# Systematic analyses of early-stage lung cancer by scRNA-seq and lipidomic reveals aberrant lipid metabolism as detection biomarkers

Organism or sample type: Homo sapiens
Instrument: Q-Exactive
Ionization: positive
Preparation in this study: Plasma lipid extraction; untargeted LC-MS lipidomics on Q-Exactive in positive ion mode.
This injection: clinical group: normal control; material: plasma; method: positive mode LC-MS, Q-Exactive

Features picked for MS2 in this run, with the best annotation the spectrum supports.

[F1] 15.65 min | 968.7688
{624.5079, 31};{623.5043, 100} (C41H67O4+)
{145.1015, 20} (C11H13+);{131.0860, 29} (C10H11+)
{119.0859, 28} (C9H11+);{117.0703, 29} (C9H9+)
{105.0705, 34} (C8H9+);{95.0862, 40} (C7H11+)
{93.0705, 36} (C7H9+);{91.0549, 55} (C7H7+)
{88.1128, 22};{81.0706, 42} (C6H9+)
{79.0550, 42} (C6H7+);{67.0551, 37} (C5H7+)
Interpretation: The ion is C63H102NO6+. Confidence 1.00.

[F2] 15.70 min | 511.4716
{311.2585, 25} (C19H35O3+);{147.0655, 29} (C6H11O4+)
{129.0550, 42} (C6H9O3+);{127.1485, 6} (C9H19+)
{113.1328, 9} (C8H17+);{111.0445, 31} (C6H7O2+)
{101.0603, 41} (C5H9O2+);{99.1175, 9} (C7H15+)
{91.9326, 10};{85.1019, 60} (C6H13+)
{83.0499, 7} (C5H7O+);{71.0864, 100} (C5H11+)
{59.0613, 6};{57.0708, 79} (C4H9+)
Interpretation: The ion is C32H63O4+. Confidence 0.99.

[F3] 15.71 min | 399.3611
{399.3628, 100} (C28H47O+ (precursor));{368.3396, 8}
{367.3364, 32} (C27H43+);{173.1327, 8} (C13H17+)
{161.1327, 6} (C12H17+);{159.1171, 26} (C12H15+)
{145.1014, 7} (C11H13+);{133.1015, 10} (C10H13+)
{109.1017, 7} (C8H13+);{105.0704, 9} (C8H9+)
{95.0862, 15} (C7H11+);{83.0862, 7} (C6H11+)
{81.0706, 11} (C6H9+);{69.0706, 6} (C5H9+)
Interpretation: The ion is C28H47O+. Confidence 0.99.

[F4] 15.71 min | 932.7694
{635.5045, 33} (C42H67O4+);{599.5043, 51} (C39H67O4+)
{131.0861, 30} (C10H11+);{121.1018, 32} (C9H13+)
{109.1018, 31} (C8H13+);{107.0861, 29} (C8H11+)
{105.0705, 35} (C8H9+);{95.0862, 86} (C7H11+)
{93.0706, 54} (C7H9+);{91.0550, 49} (C7H7+)
{81.0707, 100} (C6H9+);{79.0550, 46} (C6H7+)
{69.0708, 28} (C5H9+);{67.0551, 76} (C5H7+)
Interpretation: The ion is C60H102NO6+. Class: Glycerolipids. Confidence 0.96.

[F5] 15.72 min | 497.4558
{311.2586, 12} (C19H35O3+);{297.2426, 15} (C18H33O3+)
{184.0737, 16};{147.0656, 33} (C6H11O4+)
{129.0551, 49} (C6H9O3+);{113.1331, 6} (C8H17+)
{111.0446, 39} (C6H7O2+);{101.0604, 42} (C5H9O2+)
{99.1175, 8} (C7H15+);{87.0447, 6} (C4H7O2+)
{85.1020, 72} (C6H13+);{83.0499, 8} (C5H7O+)
{71.0864, 100} (C5H11+);{57.0708, 79} (C4H9+)
Interpretation: The ion is C31H61O4+. Confidence 0.99.

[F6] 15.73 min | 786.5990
{786.6019, 5} (C44H85NO8P+ (precursor));{367.3365, 3}
{185.0775, 3};{184.0737, 100}
{125.0003, 10} (C2H6O4P+);{86.0972, 17} (C5H12N+)
{60.0817, 3}
Interpretation: Level 3: PC 36:2 | C44H84NO8P | [M+H]+.

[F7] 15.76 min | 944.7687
{625.5198, 58} (C41H69O4+);{623.5040, 67} (C41H67O4+)
{599.5052, 95} (C39H67O4+);{131.0859, 54} (C10H11+)
{121.1016, 49} (C9H13+);{119.0859, 58} (C9H11+)
{105.0706, 64} (C8H9+);{95.0862, 96} (C7H11+)
{93.0705, 93} (C7H9+);{91.0549, 95} (C7H7+)
{81.0707, 100} (C6H9+);{79.0550, 87} (C6H7+)
{69.0707, 47} (C5H9+);{67.0551, 98} (C5H7+)
Interpretation: The ion is C61H102NO6+. Confidence 1.00.

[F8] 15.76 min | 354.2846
{354.2853, 2} (C17H40NO6+ (precursor));{175.1331, 7} (C9H19O3+)
{163.1332, 3};{119.0708, 3}
{104.0793, 4};{103.0760, 100} (C5H11O2+)
{101.0967, 3};{89.0604, 2}
{87.0448, 11} (C4H7O2+);{59.0501, 21} (C3H7O+)
Interpretation: Ion C17H40NO6+, likely [M+NH4]+ of C17H36O6; structure open. Confidence 0.95.
Ranked candidates for C17H36O6 [M+NH4]+: CCCCOCCOCCOCOCCOCCOCCCC (0.42) | not listed (0.58)

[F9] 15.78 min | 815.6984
{815.7012, 3} (C47H96N2O6P+ (precursor));{185.0774, 5}
{184.0737, 100};{125.0002, 10} (C2H6O4P+)
{86.0971, 16} (C5H12N+);{60.0817, 3}
{59.0613, 4} (C2H7N2+)
Interpretation: Fragments are those of a sphingomyelin. Mass fits SM 42:1;O2, C47H95N2O6P, as [M+H]+.

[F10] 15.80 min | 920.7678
{623.5042, 45} (C41H67O4+);{601.5187, 31} (C39H69O4+)
{599.5045, 81} (C39H67O4+);{133.1016, 28} (C10H13+)
{121.1016, 31} (C9H13+);{119.0861, 32} (C9H11+)
{109.1018, 29} (C8H13+);{105.0706, 32} (C8H9+)
{95.0862, 77} (C7H11+);{93.0706, 48} (C7H9+)
{91.0549, 57} (C7H7+);{81.0707, 100} (C6H9+)
{79.0551, 44} (C6H7+);{67.0551, 82} (C5H7+)
Interpretation: [M+NH4]+ of TG 56:8, C59H98O6 (rule-based lipid annotation).

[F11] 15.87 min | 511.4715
{329.2695, 7} (C19H37O4+);{311.2588, 23} (C19H35O3+)
{147.0655, 31} (C6H11O4+);{129.0550, 45} (C6H9O3+)
{111.0447, 35} (C6H7O2+);{101.0604, 37} (C5H9O2+)
{99.1174, 9} (C7H15+);{89.0604, 7}
{85.1020, 66} (C6H13+);{83.0500, 9} (C5H7O+)
{71.0864, 100} (C5H11+);{59.0613, 6}
{57.0708, 83} (C4H9+);{55.0552, 6} (C4H7+)
Interpretation: The ion is C32H63O4+. Confidence 0.99.

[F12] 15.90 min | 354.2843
{354.2859, 2} (C17H40NO6+ (precursor));{175.1332, 7} (C9H19O3+)
{163.1331, 3};{119.0708, 3}
{104.0793, 3};{103.0760, 100} (C5H11O2+)
{101.0968, 3};{89.0604, 3}
{87.0448, 12} (C4H7O2+);{59.0501, 22} (C3H7O+)
{57.0708, 2}
Interpretation: Ion C17H40NO6+, likely [M+NH4]+ of C17H36O6; structure open. Confidence 0.95.
Ranked candidates for C17H36O6 [M+NH4]+: CCCCOCCOCCOCOCCOCCOCCCC (0.42) | not listed (0.58)

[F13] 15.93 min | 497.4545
{311.2586, 16} (C19H35O3+);{297.2425, 18} (C18H33O3+)
{184.0739, 14};{147.0655, 40} (C6H11O4+)
{129.0551, 53} (C6H9O3+);{111.0447, 48} (C6H7O2+)
{101.0604, 53} (C5H9O2+);{99.1176, 13} (C7H15+)
{91.9315, 14};{87.0447, 8} (C4H7O2+)
{85.1019, 79} (C6H13+);{83.0498, 9} (C5H7O+)
{71.0864, 100} (C5H11+);{57.0708, 100} (C4H9+)
Interpretation: The ion is C31H61O4+. Class: Fatty Acyls. Confidence 0.99.

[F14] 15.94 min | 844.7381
{599.5051, 60} (C39H67O4+);{573.4880, 26} (C37H65O4+)
{549.4885, 40} (C35H65O4+);{547.4729, 100} (C35H63O4+)
{545.4573, 30} (C35H61O4+);{109.1018, 41} (C8H13+)
{95.0862, 95} (C7H11+);{93.0706, 36} (C7H9+)
{81.0707, 91} (C6H9+);{79.0550, 31} (C6H7+)
{71.0864, 34} (C5H11+);{69.0708, 41} (C5H9+)
{67.0551, 69} (C5H7+);{59.0613, 93}
Interpretation: [M+NH4]+ of TG 50:4, C53H94O6 (rule-based lipid annotation).

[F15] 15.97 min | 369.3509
{369.3523, 100} (C27H45+ (precursor));{175.1485, 17} (C13H19+)
{161.1329, 38} (C12H17+);{149.1329, 15} (C11H17+)
{147.1172, 36} (C11H15+);{135.1172, 27} (C10H15+)
{121.1017, 13} (C9H13+);{109.1018, 29} (C8H13+)
{107.0861, 15} (C8H11+);{105.0706, 13} (C8H9+)
{95.0863, 35} (C7H11+);{83.0864, 15} (C6H11+)
{81.0707, 34} (C6H9+);{69.0708, 15} (C5H9+)
Interpretation: The ion is C27H45+. Confidence 1.00.

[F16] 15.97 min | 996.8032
{651.5361, 98} (C43H71O4+);{649.5209, 100} (C43H69O4+)
{184.0739, 37};{131.0857, 31} (C10H11+)
{119.0860, 31} (C9H11+);{109.1019, 27} (C8H13+)
{107.0862, 28} (C8H11+);{105.0705, 43} (C8H9+)
{95.0862, 62} (C7H11+);{93.0706, 48} (C7H9+)
{91.0549, 70} (C7H7+);{83.0864, 30} (C6H11+)
{81.0707, 66} (C6H9+);{79.0551, 55} (C6H7+)
Interpretation: The ion is best explained as C65H106NO6+.

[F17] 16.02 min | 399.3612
{399.3630, 100} (C28H47O+ (precursor));{367.3369, 26} (C27H43+)
{173.1330, 7} (C13H17+);{161.1329, 6} (C12H17+)
{159.1172, 22} (C12H15+);{147.1173, 6} (C11H15+)
{145.1016, 7} (C11H13+);{133.1016, 9} (C10H13+)
{119.0861, 5} (C9H11+);{109.1018, 6} (C8H13+)
{105.0706, 7} (C8H9+);{95.0862, 13} (C7H11+)
{81.0707, 11} (C6H9+);{69.0708, 6} (C5H9+)
Interpretation: The ion is C28H47O+. Confidence 0.99.

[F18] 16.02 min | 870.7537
{597.4885, 62} (C39H65O4+);{575.5045, 79} (C37H67O4+)
{573.4895, 59} (C37H65O4+);{399.3631, 31} (C28H47O+)
{121.1017, 34} (C9H13+);{109.1018, 39} (C8H13+)
{107.0861, 33} (C8H11+);{95.0862, 95} (C7H11+)
{93.0707, 49} (C7H9+);{83.0863, 36} (C6H11+)
{81.0707, 100} (C6H9+);{79.0551, 38} (C6H7+)
{69.0707, 36} (C5H9+);{67.0551, 71} (C5H7+)
Interpretation: triacylglycerol; TG 52:5; C55H96O6; [M+NH4]+.

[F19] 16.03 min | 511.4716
{329.2692, 7} (C19H37O4+);{311.2585, 22} (C19H35O3+)
{147.0656, 27} (C6H11O4+);{129.0551, 37} (C6H9O3+)
{113.1331, 8} (C8H17+);{111.0447, 31} (C6H7O2+)
{101.0604, 39} (C5H9O2+);{99.1175, 12} (C7H15+)
{91.9306, 10};{85.1020, 62} (C6H13+)
{83.0500, 6} (C5H7O+);{71.0864, 100} (C5H11+)
{57.0708, 68} (C4H9+);{55.0552, 6} (C4H7+)
Interpretation: The ion is C32H63O4+. Confidence 0.99.

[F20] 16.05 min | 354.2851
{354.2855, 2} (C17H40NO6+ (precursor));{175.1332, 6} (C9H19O3+)
{163.1332, 3};{119.0708, 3}
{104.0793, 4};{103.0760, 100} (C5H11O2+)
{101.0968, 4};{89.0604, 3}
{87.0448, 11} (C4H7O2+);{59.0501, 22} (C3H7O+)
Interpretation: Ion C17H40NO6+, likely [M+NH4]+ of C17H36O6; structure open. Confidence 0.95.
Ranked candidates for C17H36O6 [M+NH4]+: CCCCOCCOCCOCOCCOCCOCCCC (0.42) | not listed (0.58)

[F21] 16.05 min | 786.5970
{786.6008, 5} (C44H85NO8P+ (precursor));{403.3131, 5}
{400.3663, 3};{399.3630, 16} (C28H47O+)
{367.3366, 10} (C27H43+);{185.0774, 3}
{184.0738, 100};{159.1172, 6} (C12H15+)
{125.0003, 9} (C2H6O4P+);{105.0704, 2}
{95.0862, 4};{86.0972, 17} (C5H12N+)
{81.0707, 3};{60.0816, 3}
Interpretation: Lipid: PC 36:2 (C44H84NO8P, [M+H]+).

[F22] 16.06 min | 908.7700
{563.5048, 100} (C36H67O4+);{264.2692, 31} (C18H34N+)
{262.2534, 77} (C18H32N+);{121.1017, 29} (C9H13+)
{109.1018, 45} (C8H13+);{95.0862, 82} (C7H11+)
{93.0706, 44} (C7H9+);{91.0550, 38} (C7H7+)
{83.0863, 33} (C6H11+);{81.0707, 82} (C6H9+)
{79.0551, 34} (C6H7+);{71.0864, 27} (C5H11+)
{69.0708, 43} (C5H9+);{67.0551, 67} (C5H7+)
Interpretation: The ion is C58H102NO6+. Confidence 1.00.

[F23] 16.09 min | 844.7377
{577.5198, 14} (C37H69O4+);{571.4739, 17} (C37H63O4+)
{523.4733, 33} (C33H63O4+);{109.1019, 14} (C8H13+)
{95.0862, 35} (C7H11+);{93.0706, 11} (C7H9+)
{91.0548, 12} (C7H7+);{85.1019, 11} (C6H13+)
{83.0863, 13} (C6H11+);{81.0707, 30} (C6H9+)
{71.0864, 18} (C5H11+);{69.0708, 13} (C5H9+)
{67.0551, 20} (C5H7+);{59.0613, 100}
Interpretation: triacylglycerol; TG 50:4; C53H94O6; [M+NH4]+.

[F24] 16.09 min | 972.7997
{627.5358, 92} (C41H71O4+);{625.5208, 100} (C41H69O4+)
{133.1016, 39} (C10H13+);{131.0860, 51} (C10H11+)
{119.0860, 58} (C9H11+);{117.0703, 44} (C9H9+)
{109.1018, 40} (C8H13+);{105.0706, 71} (C8H9+)
{95.0862, 90} (C7H11+);{93.0706, 78} (C7H9+)
{91.0550, 94} (C7H7+);{81.0707, 92} (C6H9+)
{79.0551, 78} (C6H7+);{69.0707, 38} (C5H9+)
Interpretation: The ion is C63H106NO6+. Confidence 1.00.

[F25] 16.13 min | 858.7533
{601.5207, 67} (C39H69O4+);{599.5057, 42} (C39H67O4+)
{575.5045, 26} (C37H67O4+);{561.4896, 79} (C36H65O4+)
{559.4738, 32} (C36H63O4+);{121.1016, 36} (C9H13+)
{109.1018, 51} (C8H13+);{95.0863, 97} (C7H11+)
{93.0707, 42} (C7H9+);{83.0863, 39} (C6H11+)
{81.0707, 100} (C6H9+);{79.0551, 27} (C6H7+)
{69.0708, 48} (C5H9+);{67.0552, 79} (C5H7+)
Interpretation: triacylglycerol; TG 51:4; C54H96O6; [M+NH4]+. Sum composition; the individual chains are not resolved.

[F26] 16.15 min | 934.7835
{647.5046, 18} (C43H67O4+);{590.5233, 26}
{589.5203, 100} (C38H69O4+);{121.1018, 18} (C9H13+)
{109.1018, 25} (C8H13+);{97.1020, 17} (C7H13+)
{95.0863, 56} (C7H11+);{93.0706, 30} (C7H9+)
{91.0549, 30} (C7H7+);{83.0863, 23} (C6H11+)
{81.0707, 53} (C6H9+);{79.0551, 28} (C6H7+)
{69.0708, 23} (C5H9+);{67.0551, 48} (C5H7+)
Interpretation: The ion is C60H104NO6+. Confidence 0.98.

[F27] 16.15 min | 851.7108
{851.7112, 100} (C53H96NaO6+ (precursor));{571.4753, 3}
{184.0743, 4};{121.1020, 3} (C9H13+)
{109.1018, 7} (C8H13+);{97.1021, 4} (C7H13+)
{95.0863, 14} (C7H11+);{93.0709, 3} (C7H9+)
{83.0863, 5} (C6H11+);{81.0708, 17} (C6H9+)
{71.0865, 4} (C5H11+);{69.0708, 8} (C5H9+)
{67.0551, 10} (C5H7+);{59.0613, 3}
Interpretation: Ion C53H96NaO6+, likely [M+Na]+ of C53H96O6; structure open. Confidence 0.93.

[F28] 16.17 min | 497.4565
{311.2585, 15} (C19H35O3+);{297.2426, 19} (C18H33O3+)
{184.0739, 10};{147.0656, 38} (C6H11O4+)
{129.0550, 50} (C6H9O3+);{113.1332, 7} (C8H17+)
{111.0446, 45} (C6H7O2+);{101.0603, 46} (C5H9O2+)
{99.1175, 13} (C7H15+);{85.1019, 70} (C6H13+)
{83.0498, 10} (C5H7O+);{71.0864, 100} (C5H11+)
{57.0708, 85} (C4H9+);{55.0551, 6} (C4H7+)
Interpretation: The ion is C31H61O4+. Confidence 0.99.

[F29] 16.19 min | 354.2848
{175.1332, 7} (C9H19O3+);{163.1330, 3}
{119.0707, 3};{104.0792, 3}
{103.0760, 100} (C5H11O2+);{101.0967, 3}
{89.0604, 2};{87.0448, 11} (C4H7O2+)
{59.0501, 22} (C3H7O+)
Interpretation: Ion C17H40NO6+, likely [M+NH4]+ of C17H36O6; structure open. Confidence 0.95.
Ranked candidates for C17H36O6 [M+NH4]+: CCCCOCCOCCOCOCCOCCOCCCC (0.42) | not listed (0.58)

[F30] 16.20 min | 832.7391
{578.5239, 24};{577.5203, 100} (C37H69O4+)
{221.1904, 22} (C15H25O+);{184.0740, 18}
{109.1018, 18} (C8H13+);{97.1018, 12} (C7H13+)
{95.0862, 39} (C7H11+);{93.0706, 10} (C7H9+)
{85.1020, 12} (C6H13+);{83.0863, 16} (C6H11+)
{81.0707, 43} (C6H9+);{71.0863, 18} (C5H11+)
{69.0708, 21} (C5H9+);{67.0551, 23} (C5H7+)
Interpretation: Lipid: TG 49:3 (C52H94O6, [M+NH4]+).

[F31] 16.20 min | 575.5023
{575.5040, 100} (C37H67O4+ (precursor));{123.1172, 8} (C9H15+)
{109.1018, 16} (C8H13+);{97.1019, 8} (C7H13+)
{95.0862, 40} (C7H11+);{93.0706, 10} (C7H9+)
{85.1020, 11} (C6H13+);{83.0863, 15} (C6H11+)
{81.0707, 37} (C6H9+);{79.0551, 7} (C6H7+)
{71.0864, 18} (C5H11+);{69.0708, 16} (C5H9+)
{67.0551, 31} (C5H7+);{57.0708, 16} (C4H9+)
Interpretation: The ion is C37H67O4+. Confidence 1.00.

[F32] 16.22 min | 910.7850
{611.5059, 38} (C40H67O4+);{589.5197, 40} (C38H69O4+)
{577.5199, 63} (C37H69O4+);{121.1017, 39} (C9H13+)
{109.1018, 50} (C8H13+);{105.0706, 38} (C8H9+)
{95.0862, 96} (C7H11+);{93.0706, 50} (C7H9+)
{91.0550, 57} (C7H7+);{83.0863, 47} (C6H11+)
{81.0707, 100} (C6H9+);{79.0551, 42} (C6H7+)
{69.0708, 52} (C5H9+);{67.0551, 88} (C5H7+)
Interpretation: Level 3: TG 55:6 | C58H100O6 | [M+NH4]+.

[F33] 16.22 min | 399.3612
{399.3631, 100} (C28H47O+ (precursor));{367.3363, 21} (C27H43+)
{173.1326, 6} (C13H17+);{161.1326, 7} (C12H17+)
{159.1170, 22} (C12H15+);{147.1172, 6} (C11H15+)
{145.1013, 5} (C11H13+);{133.1017, 8} (C10H13+)
{119.0858, 5} (C9H11+);{109.1017, 8} (C8H13+)
{105.0705, 8} (C8H9+);{95.0862, 14} (C7H11+)
{81.0707, 11} (C6H9+);{69.0708, 7} (C5H9+)
Interpretation: The ion is C28H47O+. Confidence 0.99.
